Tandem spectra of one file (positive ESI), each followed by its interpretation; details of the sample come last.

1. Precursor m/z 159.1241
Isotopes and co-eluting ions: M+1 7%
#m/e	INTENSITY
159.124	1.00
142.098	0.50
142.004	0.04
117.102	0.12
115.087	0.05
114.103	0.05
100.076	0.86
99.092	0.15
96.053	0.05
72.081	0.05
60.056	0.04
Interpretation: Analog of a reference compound (CCCC(=O)NCCCCN=C(N)N); mass difference -42.0470, -C3H6. That gives C6H14N4O ([M+H]+). Retention 6.2 min. Energy setting: 30.
Annotated peaks: 72.081 = C4H10N+ loss of C2H5N3O; 99.092 = C5H11N2+ loss of CH4N2O; 100.076 = C5H10NO+ loss of CH5N3; 114.103 = C5H12N3+ loss of CH3NO; 115.087 = C5H11N2O+ loss of CH4N2; 117.102 = C5H13N2O+ loss of CH2N2; 142.098 = C6H12N3O+ loss of NH3; 159.124 = C6H15N4O+ (precursor)

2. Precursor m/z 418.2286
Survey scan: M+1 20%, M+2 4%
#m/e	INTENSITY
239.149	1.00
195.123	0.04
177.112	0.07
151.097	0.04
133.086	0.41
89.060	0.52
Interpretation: Ion C16H36NO11+, likely [M+NH4]+ of C16H32O11; structure open. Likely class: Organooxygen compounds. Estimated probability 1.00. Retention 6.2 min. Energy setting: 30.
Annotated peaks: 89.060 = C4H9O2+; 133.086 = C6H13O3+; 177.112 = C8H17O4+; 239.149 = C10H23O6+
Ranked candidates for C16H32O11 [M+NH4]+: 0.20 OCCOCCOCCOCCOCCOC1OC(CO)C(O)C(O)C1O (in silico); 0.80 other

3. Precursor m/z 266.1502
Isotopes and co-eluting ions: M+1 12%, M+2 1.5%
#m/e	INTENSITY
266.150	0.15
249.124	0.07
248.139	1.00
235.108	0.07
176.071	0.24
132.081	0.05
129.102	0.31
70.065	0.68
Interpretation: Ion formula C13H20N3O3+; adduct and structure open. Estimated probability 0.99. Retention 6.2 min. Energy setting: 30.
Annotated peaks: 70.065 = C4H8N+; 129.102 = C6H13N2O+; 132.081 = C9H10N+; 176.071 = C10H10NO2+ loss of C3H10N2O; 235.108 = C12H15N2O3+ loss of CH5N; 248.139 = C13H18N3O2+ loss of H2O; 249.124 = C13H17N2O3+ loss of NH3; 266.150 = C13H20N3O3+ (precursor)

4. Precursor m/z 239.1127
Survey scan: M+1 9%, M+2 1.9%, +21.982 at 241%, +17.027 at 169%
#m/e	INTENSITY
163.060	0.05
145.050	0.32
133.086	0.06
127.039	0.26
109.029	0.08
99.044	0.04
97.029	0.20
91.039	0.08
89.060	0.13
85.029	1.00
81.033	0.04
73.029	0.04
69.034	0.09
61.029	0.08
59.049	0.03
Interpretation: Ion C9H19O7+, likely [M+H]+ of C9H18O7; structure open. Estimated probability 0.99. Retention 6.2 min. Energy setting: 30.
Annotated peaks: 61.029 = C2H5O2+; 69.034 = C4H5O+; 85.029 = C4H5O2+; 89.060 = C4H9O2+; 91.039 = C3H7O3+; 97.029 = C5H5O2+; 109.029 = C6H5O2+; 127.039 = C6H7O3+; 133.086 = C6H13O3+; 145.050 = C6H9O4+ loss of C3H10O3; 163.060 = C6H11O5+ loss of C3H8O2

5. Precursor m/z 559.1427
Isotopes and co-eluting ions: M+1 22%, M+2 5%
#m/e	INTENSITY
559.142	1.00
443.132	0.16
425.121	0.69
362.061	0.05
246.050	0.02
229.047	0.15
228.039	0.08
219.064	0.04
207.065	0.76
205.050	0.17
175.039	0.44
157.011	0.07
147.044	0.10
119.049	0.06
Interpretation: Ion C25H28NaO13+, likely [M+Na]+ of C25H28O13; structure open. Estimated probability 0.99. Retention 6.3 min. Energy setting: 30.
Annotated peaks: 119.049 = C8H7O+; 147.044 = C9H7O2+; 157.011 = C4H6NaO5+; 175.039 = C10H7O3+; 205.050 = C11H9O4+; 207.065 = C11H11O4+; 229.047 = C11H10NaO4+; 425.121 = C21H22NaO8+; 443.132 = C21H24NaO9+; 559.142 = C25H28NaO13+ (precursor)

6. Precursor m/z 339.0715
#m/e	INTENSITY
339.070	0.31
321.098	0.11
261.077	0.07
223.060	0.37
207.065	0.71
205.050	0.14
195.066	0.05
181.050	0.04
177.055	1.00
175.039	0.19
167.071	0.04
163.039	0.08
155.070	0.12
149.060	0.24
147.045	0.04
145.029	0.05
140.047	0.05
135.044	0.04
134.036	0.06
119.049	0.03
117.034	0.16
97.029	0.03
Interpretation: Ion C15H15O9+, likely [M+H]+ of C15H14O9; structure open. Estimated probability 0.81. Retention 6.3 min. Energy setting: 30.
Annotated peaks: 117.034 = C8H5O+; 135.044 = C8H7O2+; 145.029 = C9H5O2+; 147.045 = C9H7O2+; 149.060 = C9H9O2+; 155.070 = C8H11O3+; 163.039 = C9H7O3+; 167.071 = C9H11O3+; 175.039 = C10H7O3+; 177.055 = C10H9O3+; 195.066 = C10H11O4+; 205.050 = C11H9O4+; 207.065 = C11H11O4+; 223.060 = C11H11O5+; 261.077 = C14H13O5+ loss of CH2O4; 339.070 = C15H15O9+ (precursor)

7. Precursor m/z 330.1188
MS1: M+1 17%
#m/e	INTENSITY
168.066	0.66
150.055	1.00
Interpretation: Ion C14H20NO8+, likely [M+H]+ of C14H19NO8; structure open. Estimated probability 0.96. Retention 6.3 min. Energy setting: 30.
Annotated peaks: 150.055 = C8H8NO2+; 168.066 = C8H10NO3+

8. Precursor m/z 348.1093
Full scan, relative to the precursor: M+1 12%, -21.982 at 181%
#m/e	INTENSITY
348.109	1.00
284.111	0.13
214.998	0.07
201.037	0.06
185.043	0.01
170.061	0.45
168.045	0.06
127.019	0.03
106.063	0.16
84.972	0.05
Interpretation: Ion C12H23NNaO7S+, likely [M+Na]+ of C12H23NO7S; structure open. This ion alone may not settle the call. Estimated probability 0.91. Retention 6.3 min. Energy setting: 30.
Annotated peaks: 84.972 = CH2NaOS+; 106.063 = C5H9NNa+; 127.019 = C4H8NaOS+; 168.045 = C6H11NNaOS+; 201.037 = C6H10NaO6+; 214.998 = C6H8NaO5S+; 284.111 = C11H19NNaO6+ loss of CH4OS; 348.109 = C12H23NNaO7S+ (precursor)

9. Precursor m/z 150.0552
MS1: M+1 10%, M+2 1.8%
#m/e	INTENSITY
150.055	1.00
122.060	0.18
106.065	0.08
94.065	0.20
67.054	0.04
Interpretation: Ion formula C8H8NO2+; adduct and structure open. Estimated probability 1.00. Retention 6.3 min. Energy setting: 30.
Annotated peaks: 67.054 = C5H7+ loss of C3HNO2; 94.065 = C6H8N+ loss of C2O2; 106.065 = C7H8N+ loss of CO2; 122.060 = C7H8NO+ loss of CO; 150.055 = C8H8NO2+ (precursor)

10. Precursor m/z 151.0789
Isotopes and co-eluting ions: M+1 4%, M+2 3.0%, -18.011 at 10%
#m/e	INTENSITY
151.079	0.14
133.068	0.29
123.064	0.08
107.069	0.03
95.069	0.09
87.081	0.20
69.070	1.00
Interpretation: Ion C6H15O2S+, likely [M+H]+ of C6H14O2S; structure open. Estimated probability 0.98. Retention 6.3 min. Energy setting: 30.
Annotated peaks: 69.070 = C5H9+ loss of CH6O2S; 87.081 = C5H11O+ loss of CH4OS; 133.068 = C6H13OS+ loss of H2O; 151.079 = C6H15O2S+ (precursor)
Ranked candidates for C6H14O2S [M+H]+: 0.22 5-methylsulfinylpentan-1-ol, CS(=O)CCCCCO; 0.03 CC(O)CC(C)S(C)=O (in silico); 0.75 other

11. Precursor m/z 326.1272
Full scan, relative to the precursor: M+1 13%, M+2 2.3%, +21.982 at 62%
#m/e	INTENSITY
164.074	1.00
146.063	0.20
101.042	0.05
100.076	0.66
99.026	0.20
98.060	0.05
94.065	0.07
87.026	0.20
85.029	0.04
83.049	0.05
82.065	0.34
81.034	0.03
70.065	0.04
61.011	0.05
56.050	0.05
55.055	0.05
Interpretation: Ion C12H24NO7S+, likely [M+H]+ of C12H23NO7S; structure open. Estimated probability 0.98. Retention 6.3 min. Energy setting: 30.
Annotated peaks: 55.055 = C4H7+; 56.050 = C3H6N+; 61.011 = C2H5S+; 82.065 = C5H8N+; 83.049 = C5H7O+; 87.026 = C4H7S+; 94.065 = C6H8N+; 98.060 = C5H8NO+; 99.026 = C5H7S+; 100.076 = C5H10NO+; 101.042 = C5H9S+; 146.063 = C6H12NOS+; 164.074 = C6H14NO2S+

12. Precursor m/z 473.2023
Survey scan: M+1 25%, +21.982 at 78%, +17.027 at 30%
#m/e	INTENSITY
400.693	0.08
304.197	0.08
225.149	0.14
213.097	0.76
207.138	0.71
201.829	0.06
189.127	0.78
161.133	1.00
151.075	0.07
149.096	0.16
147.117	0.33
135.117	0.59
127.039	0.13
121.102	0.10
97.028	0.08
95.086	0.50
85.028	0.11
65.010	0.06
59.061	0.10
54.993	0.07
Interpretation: Ion C22H33O11+, likely [M+H]+ of C22H32O11; structure open. Estimated probability 0.76. Retention 6.3 min. Energy setting: 30.
Annotated peaks: 85.028 = C4H5O2+; 95.086 = C7H11+; 97.028 = C5H5O2+; 121.102 = C9H13+; 127.039 = C6H7O3+; 135.117 = C10H15+; 147.117 = C11H15+; 149.096 = C10H13O+; 151.075 = C9H11O2+; 161.133 = C12H17+; 189.127 = C13H17O+; 207.138 = C13H19O2+; 213.097 = C7H17O7+; 225.149 = C13H21O3+

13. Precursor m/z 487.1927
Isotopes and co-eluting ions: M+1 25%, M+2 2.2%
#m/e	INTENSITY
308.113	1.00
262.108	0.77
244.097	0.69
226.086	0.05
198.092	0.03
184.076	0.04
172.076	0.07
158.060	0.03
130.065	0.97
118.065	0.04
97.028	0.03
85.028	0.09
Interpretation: Ion formula C21H31N2O11+; adduct and structure open. Estimated probability 1.00. Retention 6.3 min. Energy setting: 30.
Annotated peaks: 85.028 = C4H5O2+; 118.065 = C8H8N+; 130.065 = C9H8N+; 172.076 = C11H10NO+; 226.086 = C14H12NO2+; 244.097 = C14H14NO3+; 262.108 = C14H16NO4+; 308.113 = C15H18NO6+

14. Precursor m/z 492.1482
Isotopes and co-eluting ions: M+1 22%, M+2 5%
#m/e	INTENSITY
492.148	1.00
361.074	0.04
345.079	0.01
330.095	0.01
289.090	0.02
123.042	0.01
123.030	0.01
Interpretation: Ion C21H27NNaO11+, likely [M+Na]+ of C21H27NO11; structure open. Estimated probability 0.94. Retention 6.3 min. Energy setting: 30.
Annotated peaks: 123.042 = C5H8NaO2+; 289.090 = C10H18NaO8+; 330.095 = C15H17NNaO6+; 345.079 = C12H18NaO10+; 361.074 = C12H18NaO11+; 492.148 = C21H27NNaO11+ (precursor)
Ranked candidates for C21H27NO11 [M+Na]+: 0.48 O=C1OC(C(CO)OC2OC(CO)C(O)C(O)C2O)C(O)C1(O)Cc1c[nH]c2ccccc12; 0.52 other

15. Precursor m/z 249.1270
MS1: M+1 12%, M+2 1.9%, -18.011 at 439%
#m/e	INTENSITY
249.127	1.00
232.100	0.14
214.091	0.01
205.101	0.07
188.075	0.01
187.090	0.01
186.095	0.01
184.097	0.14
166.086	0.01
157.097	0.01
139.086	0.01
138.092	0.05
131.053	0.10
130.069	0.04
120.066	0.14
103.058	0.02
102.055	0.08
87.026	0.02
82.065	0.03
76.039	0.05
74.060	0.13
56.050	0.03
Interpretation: Ion C10H21N2O3S+, likely [M+H]+ of C10H20N2O3S; structure open. Likely class: Carboxylic acids and derivatives. Estimated probability 0.89. Retention 6.3 min. Energy setting: 30.
Annotated peaks: 56.050 = C3H6N+; 74.060 = C3H8NO+; 76.039 = C2H6NO2+; 82.065 = C5H8N+; 87.026 = C4H7S+; 102.055 = C4H8NO2+; 120.066 = C4H10NO3+; 130.069 = C6H12NS+; 131.053 = C6H11OS+; 138.092 = C8H12NO+; 139.086 = C7H11N2O+; 157.097 = C7H13N2O2+ loss of C3H8OS; 166.086 = C9H12NO2+ loss of CH9NOS; 184.097 = C9H14NO3+ loss of CH7NS; 186.095 = C9H16NOS+ loss of CH5NO2; 187.090 = C8H15N2OS+ loss of C2H6O2; 205.101 = C8H17N2O2S+ loss of C2H4O; 214.091 = C10H16NO2S+ loss of H2O + NH3; 232.100 = C10H18NO3S+ loss of NH3; 249.127 = C10H21N2O3S+ (precursor)

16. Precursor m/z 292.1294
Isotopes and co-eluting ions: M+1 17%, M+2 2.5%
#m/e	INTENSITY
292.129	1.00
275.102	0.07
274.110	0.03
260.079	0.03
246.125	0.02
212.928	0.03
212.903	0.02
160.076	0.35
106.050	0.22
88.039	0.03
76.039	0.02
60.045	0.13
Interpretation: Ion formula C14H18N3O4+; adduct and structure open. Estimated probability 0.98. Retention 6.3 min. Energy setting: 30.
Annotated peaks: 60.045 = C2H6NO+; 76.039 = C2H6NO2+; 88.039 = C3H6NO2+; 106.050 = C3H8NO3+; 160.076 = C10H10NO+; 246.125 = C13H16N3O2+ loss of CH2O2; 275.102 = C14H15N2O4+ loss of NH3; 292.129 = C14H18N3O4+ (precursor)

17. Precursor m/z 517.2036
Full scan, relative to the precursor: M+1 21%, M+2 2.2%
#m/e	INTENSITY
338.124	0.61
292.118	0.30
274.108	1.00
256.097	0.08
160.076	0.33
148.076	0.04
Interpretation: Formula only (level 4): ion C22H33N2O12+; adduct uncertain. Retention 6.3 min. Energy setting: 30.
Annotated peaks: 148.076 = C9H10NO+; 160.076 = C10H10NO+; 256.097 = C15H14NO3+; 274.108 = C15H16NO4+; 292.118 = C15H18NO5+; 338.124 = C16H20NO7+

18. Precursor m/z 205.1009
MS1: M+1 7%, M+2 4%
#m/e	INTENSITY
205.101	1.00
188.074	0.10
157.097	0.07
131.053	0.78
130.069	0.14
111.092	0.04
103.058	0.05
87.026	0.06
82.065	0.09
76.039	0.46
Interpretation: Ion formula C8H17N2O2S+; adduct and structure open. Likely class: Carboxylic acids and derivatives. Estimated probability 0.99. Retention 6.4 min. Energy setting: 30.
Annotated peaks: 76.039 = C2H6NO2+; 82.065 = C5H8N+; 87.026 = C4H7S+; 103.058 = C5H11S+; 111.092 = C6H11N2+ loss of C2H6O2S; 130.069 = C6H12NS+ loss of C2H5NO2; 131.053 = C6H11OS+ loss of C2H6N2O; 157.097 = C7H13N2O2+ loss of CH4S; 188.074 = C8H14NO2S+ loss of NH3; 205.101 = C8H17N2O2S+ (precursor)

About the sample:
Species: Arabidopsis thaliana
Instrument: Thermo Q Exactive HF hybrid Orbitrap
Sample: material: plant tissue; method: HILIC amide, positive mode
Title: Arabidopsis Nit1 knockout metabolomics
